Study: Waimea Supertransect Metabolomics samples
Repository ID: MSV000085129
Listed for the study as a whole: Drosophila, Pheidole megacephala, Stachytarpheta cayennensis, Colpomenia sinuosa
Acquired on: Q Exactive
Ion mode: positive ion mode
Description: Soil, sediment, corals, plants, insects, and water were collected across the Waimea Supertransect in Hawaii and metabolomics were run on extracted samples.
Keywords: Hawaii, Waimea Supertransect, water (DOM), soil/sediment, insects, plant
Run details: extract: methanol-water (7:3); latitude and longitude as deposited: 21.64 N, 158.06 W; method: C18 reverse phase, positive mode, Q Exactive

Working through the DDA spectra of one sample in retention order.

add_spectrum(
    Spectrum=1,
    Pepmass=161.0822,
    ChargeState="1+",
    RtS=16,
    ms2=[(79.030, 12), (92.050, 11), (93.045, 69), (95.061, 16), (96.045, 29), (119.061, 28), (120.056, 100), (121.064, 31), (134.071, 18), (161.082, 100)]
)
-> The ion is C8H9N4+. Estimated probability 1.00.
Assigned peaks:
- 161.082 C8H9N4+ (precursor)
- 134.071 C7H8N3+ loss of HCN
- 121.064 C6H7N3+•
- 120.056 C6H6N3+ loss of C2H3N
- 119.061 C7H7N2+ loss of CH2N2
- 95.061 C5H7N2+ loss of C3H2N2
- 93.045 C5H5N2+ loss of C3H4N2
- 92.050 C6H6N+ loss of C2H3N3
- 79.030 C4H3N2+ loss of C4H6N2

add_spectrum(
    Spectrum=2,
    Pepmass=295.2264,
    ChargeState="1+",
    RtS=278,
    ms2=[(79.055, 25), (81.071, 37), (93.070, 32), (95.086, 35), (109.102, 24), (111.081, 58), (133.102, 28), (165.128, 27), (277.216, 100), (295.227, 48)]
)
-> The ion is C18H31O3+. Estimated probability 1.00.
Assigned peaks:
- 295.227 C18H31O3+ (precursor)
- 277.216 C18H29O2+ loss of H2O
- 165.128 C11H17O+ loss of C7H14O2
- 133.102 C10H13+ loss of C8H18O3
- 111.081 C7H11O+ loss of C11H20O2
- 109.102 C8H13+ loss of C10H18O3
- 95.086 C7H11+
- 93.070 C7H9+
- 81.071 C6H9+
- 79.055 C6H7+

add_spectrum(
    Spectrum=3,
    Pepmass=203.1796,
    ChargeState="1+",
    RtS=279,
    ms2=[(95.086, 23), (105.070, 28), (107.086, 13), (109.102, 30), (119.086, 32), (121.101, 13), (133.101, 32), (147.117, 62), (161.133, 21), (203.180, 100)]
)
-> The ion is C15H23+. Estimated probability 1.00.
Assigned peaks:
- 203.180 C15H23+ (precursor)
- 161.133 C12H17+ loss of C3H6
- 147.117 C11H15+ loss of C4H8
- 133.101 C10H13+ loss of C5H10
- 121.101 C9H13+ loss of C6H10
- 119.086 C9H11+ loss of C6H12
- 109.102 C8H13+ loss of C7H10
- 107.086 C8H11+ loss of C7H12
- 105.070 C8H9+ loss of C7H14
- 95.086 C7H11+ loss of C8H12

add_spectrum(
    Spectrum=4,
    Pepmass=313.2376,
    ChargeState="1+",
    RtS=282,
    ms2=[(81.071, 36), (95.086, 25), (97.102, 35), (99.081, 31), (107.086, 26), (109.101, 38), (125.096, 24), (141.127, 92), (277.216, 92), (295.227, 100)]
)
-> The ion is C18H33O4+. Estimated probability 1.00.
Assigned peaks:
- 295.227 C18H31O3+ loss of H2O
- 277.216 C18H29O2+ loss of 2 H2O
- 141.127 C9H17O+ loss of C9H16O3
- 125.096 C8H13O+ loss of C10H20O3
- 109.101 C8H13+
- 107.086 C8H11+
- 99.081 C6H11O+
- 97.102 C7H13+
- 95.086 C7H11+
- 81.071 C6H9+

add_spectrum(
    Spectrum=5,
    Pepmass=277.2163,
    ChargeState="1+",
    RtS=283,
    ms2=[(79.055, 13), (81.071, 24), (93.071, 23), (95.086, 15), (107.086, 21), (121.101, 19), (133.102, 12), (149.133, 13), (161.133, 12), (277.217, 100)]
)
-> The ion is C18H29O2+. Estimated probability 1.00.
Assigned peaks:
- 277.217 C18H29O2+ (precursor)
- 161.133 C12H17+ loss of C6H12O2
- 149.133 C11H17+ loss of C7H12O2
- 133.102 C10H13+ loss of C8H16O2
- 121.101 C9H13+ loss of C9H16O2
- 107.086 C8H11+ loss of C10H18O2
- 95.086 C7H11+ loss of C11H18O2
- 93.071 C7H9+ loss of C11H20O2
- 81.071 C6H9+ loss of C12H20O2
- 79.055 C6H7+ loss of C12H22O2

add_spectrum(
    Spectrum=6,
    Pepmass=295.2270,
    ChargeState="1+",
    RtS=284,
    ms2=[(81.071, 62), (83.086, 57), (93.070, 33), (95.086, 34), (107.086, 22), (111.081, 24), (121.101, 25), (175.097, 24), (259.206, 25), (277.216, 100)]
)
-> The ion is C18H31O3+. Estimated probability 1.00.
Assigned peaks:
- 277.216 C18H29O2+ loss of H2O
- 259.206 C18H27O+ loss of 2 H2O
- 121.101 C9H13+ loss of C9H18O3
- 111.081 C7H11O+ loss of C11H20O2
- 107.086 C8H11+ loss of C10H20O3
- 95.086 C7H11+
- 93.070 C7H9+
- 83.086 C6H11+
- 81.071 C6H9+

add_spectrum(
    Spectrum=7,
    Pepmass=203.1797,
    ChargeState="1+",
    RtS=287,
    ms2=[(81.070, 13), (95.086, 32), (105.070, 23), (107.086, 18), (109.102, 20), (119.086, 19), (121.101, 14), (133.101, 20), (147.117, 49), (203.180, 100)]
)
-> The ion is C15H23+. Estimated probability 1.00.
Assigned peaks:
- 203.180 C15H23+ (precursor)
- 147.117 C11H15+ loss of C4H8
- 133.101 C10H13+ loss of C5H10
- 121.101 C9H13+ loss of C6H10
- 119.086 C9H11+ loss of C6H12
- 109.102 C8H13+ loss of C7H10
- 107.086 C8H11+ loss of C7H12
- 105.070 C8H9+ loss of C7H14
- 95.086 C7H11+ loss of C8H12
- 81.070 C6H9+ loss of C9H14

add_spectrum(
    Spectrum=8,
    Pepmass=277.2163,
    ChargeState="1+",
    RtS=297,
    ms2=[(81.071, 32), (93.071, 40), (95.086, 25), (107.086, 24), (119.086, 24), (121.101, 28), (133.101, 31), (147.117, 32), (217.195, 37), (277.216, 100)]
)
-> The ion is C18H29O2+. Likely class: Fatty Acyls. Estimated probability 1.00.
Assigned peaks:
- 277.216 C18H29O2+ (precursor)
- 217.195 C16H25+ loss of C2H4O2
- 147.117 C11H15+ loss of C7H14O2
- 133.101 C10H13+ loss of C8H16O2
- 121.101 C9H13+ loss of C9H16O2
- 119.086 C9H11+ loss of C9H18O2
- 107.086 C8H11+ loss of C10H18O2
- 95.086 C7H11+ loss of C11H18O2
- 93.071 C7H9+ loss of C11H20O2
- 81.071 C6H9+ loss of C12H20O2

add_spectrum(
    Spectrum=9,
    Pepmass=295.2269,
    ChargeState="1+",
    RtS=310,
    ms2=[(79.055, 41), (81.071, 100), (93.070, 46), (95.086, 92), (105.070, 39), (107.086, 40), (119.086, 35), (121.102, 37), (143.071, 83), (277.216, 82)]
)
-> The ion is C18H31O3+. Estimated probability 1.00.
Assigned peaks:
- 277.216 C18H29O2+ loss of H2O
- 143.071 C7H11O3+ loss of C11H20
- 121.102 C9H13+ loss of C9H18O3
- 119.086 C9H11+ loss of C9H20O3
- 107.086 C8H11+ loss of C10H20O3
- 105.070 C8H9+ loss of C10H22O3
- 95.086 C7H11+
- 93.070 C7H9+
- 81.071 C6H9+
- 79.055 C6H7+

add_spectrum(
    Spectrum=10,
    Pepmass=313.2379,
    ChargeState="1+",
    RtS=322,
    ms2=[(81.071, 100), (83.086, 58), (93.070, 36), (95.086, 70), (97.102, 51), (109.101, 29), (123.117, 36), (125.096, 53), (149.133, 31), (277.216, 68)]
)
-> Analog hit: FA 18:2;O3 | [M+H-H2O]+ | delta +2.0157 | +H2. That gives C18H33O4+. The link is tentative.
Assigned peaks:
- 277.216 C18H29O2+ loss of 2 H2O
- 149.133 C11H17+ loss of C7H16O4
- 125.096 C8H13O+ loss of C10H20O3
- 123.117 C9H15+ loss of C9H18O4
- 109.101 C8H13+
- 97.102 C7H13+
- 95.086 C7H11+
- 93.070 C7H9+
- 83.086 C6H11+
- 81.071 C6H9+

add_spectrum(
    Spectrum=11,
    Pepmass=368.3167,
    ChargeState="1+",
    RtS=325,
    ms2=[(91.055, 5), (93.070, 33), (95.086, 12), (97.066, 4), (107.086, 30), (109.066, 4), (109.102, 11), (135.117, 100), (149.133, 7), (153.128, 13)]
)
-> Likely formula C22H38O3 ([M+NH4]+, ion C22H42NO3+). Estimated probability 0.85.
Assigned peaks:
- 153.128 C10H17O+
- 149.133 C11H17+
- 135.117 C10H15+
- 109.102 C8H13+
- 109.066 C7H9O+
- 107.086 C8H11+
- 95.086 C7H11+
- 93.070 C7H9+
- 91.055 C7H7+

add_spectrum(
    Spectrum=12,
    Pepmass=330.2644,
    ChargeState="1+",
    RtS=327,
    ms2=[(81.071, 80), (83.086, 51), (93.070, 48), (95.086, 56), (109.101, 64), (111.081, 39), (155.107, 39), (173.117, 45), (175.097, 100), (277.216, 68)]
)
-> The ion is C18H36NO4+. Estimated probability 1.00.
Assigned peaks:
- 277.216 C18H29O2+ loss of 2 H2O + NH3
- 175.097 C8H15O4+ loss of C10H21N
- 173.117 C9H17O3+ loss of C9H19NO
- 155.107 C9H15O2+ loss of C9H21NO2
- 111.081 C7H11O+
- 109.101 C8H13+
- 95.086 C7H11+
- 93.070 C7H9+
- 83.086 C6H11+
- 81.071 C6H9+

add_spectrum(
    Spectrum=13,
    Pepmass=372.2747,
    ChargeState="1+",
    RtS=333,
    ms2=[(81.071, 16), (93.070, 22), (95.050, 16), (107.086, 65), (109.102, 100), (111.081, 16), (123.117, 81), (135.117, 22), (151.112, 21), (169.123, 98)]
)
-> Likely formula C20H34O5 ([M+NH4]+, ion C20H38NO5+). Estimated probability 0.93.
Assigned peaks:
- 169.123 C10H17O2+
- 151.112 C10H15O+
- 135.117 C10H15+
- 123.117 C9H15+
- 111.081 C7H11O+
- 109.102 C8H13+
- 107.086 C8H11+
- 95.050 C6H7O+
- 93.070 C7H9+
- 81.071 C6H9+

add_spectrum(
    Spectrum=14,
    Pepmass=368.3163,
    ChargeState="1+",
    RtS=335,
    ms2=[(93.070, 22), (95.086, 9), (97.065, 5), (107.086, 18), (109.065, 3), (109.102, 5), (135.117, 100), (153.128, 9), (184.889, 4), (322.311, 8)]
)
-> Likely formula C22H38O3 ([M+NH4]+, ion C22H42NO3+). Estimated probability 0.82.
Assigned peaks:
- 322.311 C21H40NO+ loss of CH2O2
- 153.128 C10H17O+
- 135.117 C10H15+
- 109.102 C8H13+
- 107.086 C8H11+
- 97.065 C6H9O+
- 95.086 C7H11+
- 93.070 C7H9+

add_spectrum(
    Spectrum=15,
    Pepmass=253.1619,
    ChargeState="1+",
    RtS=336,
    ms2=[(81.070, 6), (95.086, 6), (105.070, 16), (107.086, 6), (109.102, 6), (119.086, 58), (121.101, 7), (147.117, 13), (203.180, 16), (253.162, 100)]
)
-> Ion formula probably C15H25OS+. Estimated probability 0.85.
Assigned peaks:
- 253.162 C15H25OS+ (precursor)
- 203.180 C15H23+ loss of H2OS
- 147.117 C11H15+ loss of C4H10OS
- 121.101 C9H13+ loss of C6H12OS
- 119.086 C9H11+ loss of C6H14OS
- 109.102 C8H13+ loss of C7H12OS
- 107.086 C8H11+ loss of C7H14OS
- 105.070 C8H9+ loss of C7H16OS
- 95.086 C7H11+ loss of C8H14OS
- 81.070 C6H9+ loss of C9H16OS

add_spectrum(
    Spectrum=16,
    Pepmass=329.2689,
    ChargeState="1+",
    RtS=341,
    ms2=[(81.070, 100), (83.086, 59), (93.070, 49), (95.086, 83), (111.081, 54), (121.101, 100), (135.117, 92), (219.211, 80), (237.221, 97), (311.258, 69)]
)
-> The ion is C19H37O4+. Likely class: Glycerolipids. Estimated probability 1.00.
Assigned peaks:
- 311.258 C19H35O3+ loss of H2O
- 237.221 C16H29O+ loss of C3H8O3
- 219.211 C16H27+ loss of C3H10O4
- 135.117 C10H15+ loss of C9H22O4
- 121.101 C9H13+
- 111.081 C7H11O+
- 95.086 C7H11+
- 93.070 C7H9+
- 83.086 C6H11+
- 81.070 C6H9+

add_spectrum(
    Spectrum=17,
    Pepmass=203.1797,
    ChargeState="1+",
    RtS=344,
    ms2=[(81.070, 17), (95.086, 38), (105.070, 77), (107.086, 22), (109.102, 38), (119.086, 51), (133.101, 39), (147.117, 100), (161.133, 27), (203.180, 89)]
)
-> The ion is C15H23+. Estimated probability 1.00.
Assigned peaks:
- 203.180 C15H23+ (precursor)
- 161.133 C12H17+ loss of C3H6
- 147.117 C11H15+ loss of C4H8
- 133.101 C10H13+ loss of C5H10
- 119.086 C9H11+ loss of C6H12
- 109.102 C8H13+ loss of C7H10
- 107.086 C8H11+ loss of C7H12
- 105.070 C8H9+ loss of C7H14
- 95.086 C7H11+ loss of C8H12
- 81.070 C6H9+ loss of C9H14

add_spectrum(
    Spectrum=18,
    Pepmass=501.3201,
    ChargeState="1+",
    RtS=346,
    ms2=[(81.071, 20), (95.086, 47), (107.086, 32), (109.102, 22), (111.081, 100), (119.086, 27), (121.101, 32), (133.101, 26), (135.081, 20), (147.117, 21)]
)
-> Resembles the [M+H]+ spectrum of Alisol C monoacetate (CC(=O)OC(CC(C)C1=C2CC(O)C3C4(C)CCC(=O)C(C)(C)C4CCC3(C)C2(C)CC1=O)C1OC1(C)C, m/z 529.3524); the precursor differs by -C2H4. Formula C30H44O6, [M+H]+. The link is tentative.
Assigned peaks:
- 147.117 C11H15+
- 135.081 C9H11O+
- 133.101 C10H13+
- 121.101 C9H13+
- 119.086 C9H11+
- 109.102 C8H13+
- 107.086 C8H11+
- 95.086 C7H11+
- 81.071 C6H9+

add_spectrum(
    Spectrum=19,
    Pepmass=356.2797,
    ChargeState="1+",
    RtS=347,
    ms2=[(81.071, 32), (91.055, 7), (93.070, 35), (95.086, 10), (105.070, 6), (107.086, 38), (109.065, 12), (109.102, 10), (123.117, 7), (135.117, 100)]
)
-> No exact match. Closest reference: 14-hydroxy-14-(hydroxymethyl)-5,9-dimethyltetracyclo[11.2.1.0,.0,]hexadecane-5-carboxylic acid, CC1(C(=O)O)CCCC2(C)C3CCC4CC3(CCC12)CC4(O)CO ([M+NH4]+ 354.2639), shifted by +2.0157 (+H2). Likely C20H34O4, observed as [M+NH4]+. The scaffold is a hypothesis.
Assigned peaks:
- 135.117 C10H15+
- 123.117 C9H15+
- 109.102 C8H13+
- 109.065 C7H9O+
- 107.086 C8H11+
- 105.070 C8H9+
- 95.086 C7H11+
- 93.070 C7H9+
- 91.055 C7H7+
- 81.071 C6H9+

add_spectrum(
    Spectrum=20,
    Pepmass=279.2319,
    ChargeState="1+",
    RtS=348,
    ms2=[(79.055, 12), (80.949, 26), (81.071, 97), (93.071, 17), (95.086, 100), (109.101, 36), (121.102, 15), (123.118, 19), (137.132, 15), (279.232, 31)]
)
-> The ion is C18H31O2+. Likely class: Fatty Acyls. Estimated probability 1.00.
Assigned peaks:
- 279.232 C18H31O2+ (precursor)
- 137.132 C10H17+ loss of C8H14O2
- 123.118 C9H15+ loss of C9H16O2
- 121.102 C9H13+ loss of C9H18O2
- 109.101 C8H13+ loss of C10H18O2
- 95.086 C7H11+ loss of C11H20O2
- 93.071 C7H9+ loss of C11H22O2
- 81.071 C6H9+ loss of C12H22O2
- 79.055 C6H7+
